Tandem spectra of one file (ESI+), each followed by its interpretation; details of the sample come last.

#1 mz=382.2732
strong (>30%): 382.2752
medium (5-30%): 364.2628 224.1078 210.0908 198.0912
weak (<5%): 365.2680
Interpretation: The ion is C25H36NO2+. Estimated probability 0.96. Retention time: 480 s.
Assigned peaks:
- 382.2752: C25H36NO2+ precursor
- 364.2628: C25H34NO+ (H2O lost)
- 224.1078: C15H14NO+ (C10H22O lost)
- 210.0908: C14H12NO+ (C11H24O lost)
- 198.0912: C13H12NO+ (C12H24O lost)

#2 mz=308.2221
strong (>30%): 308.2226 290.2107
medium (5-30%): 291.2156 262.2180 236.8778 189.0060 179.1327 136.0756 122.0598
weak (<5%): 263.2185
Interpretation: C18H30NO3+; most likely C18H29NO3 as [M+H]+. No structure assigned. Estimated probability 0.97. Retention time: 255 s.
Assigned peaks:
- 308.2226: C18H30NO3+ precursor
- 290.2107: C18H28NO2+ (H2O lost)
- 262.2180: C17H28NO+ (CH2O2 lost)
- 136.0756: C8H10NO+ (C10H20O2 lost)
- 122.0598: C7H8NO+ (C11H22O2 lost)

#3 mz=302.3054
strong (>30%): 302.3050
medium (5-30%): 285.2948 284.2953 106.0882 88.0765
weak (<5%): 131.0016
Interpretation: C18H40NO2+; most likely C18H39NO2 as [M+H]+. No structure assigned. Estimated probability 0.91. Retention time: 361 s.
Ranked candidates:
- stearic acid, CCCCCCCCCCCCCCCCCC(=O)O as [M+NH4]+ (8%)
- 2,2'-(Tetradecylimino)diethanol, CCCCCCCCCCCCCCN(CCO)CCO as [M+H]+ (4%)
- not listed (88%)
Assigned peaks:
- 302.3050: C18H40NO2+ precursor
- 284.2953: C18H38NO+ (H2O lost)
- 88.0765: C4H10NO+

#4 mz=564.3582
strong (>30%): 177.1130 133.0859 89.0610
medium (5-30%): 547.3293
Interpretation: dodecaethylene glycol, OCCOCCOCCOCCOCCOCCOCCOCCOCCOCCOCCOCCO; C24H50O13, [M+NH4]+. No standard was run. Estimated probability 0.96. Retention time: 199 s.
Ranked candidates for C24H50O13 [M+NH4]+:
- dodecaethylene glycol, OCCOCCOCCOCCOCCOCCOCCOCCOCCOCCOCCOCCO (96%)
- not listed (4%)
Assigned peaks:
- 547.3293: C24H51O13+ (NH3 lost)
- 177.1130: C8H17O4+ (*CCOCCOCCOCCO)
- 133.0859: C6H13O3+ (*CCOCCOCCO)

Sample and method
Acquired on: impact
Study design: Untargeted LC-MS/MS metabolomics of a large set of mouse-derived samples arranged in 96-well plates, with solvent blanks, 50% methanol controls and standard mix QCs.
Run type: blank
Method: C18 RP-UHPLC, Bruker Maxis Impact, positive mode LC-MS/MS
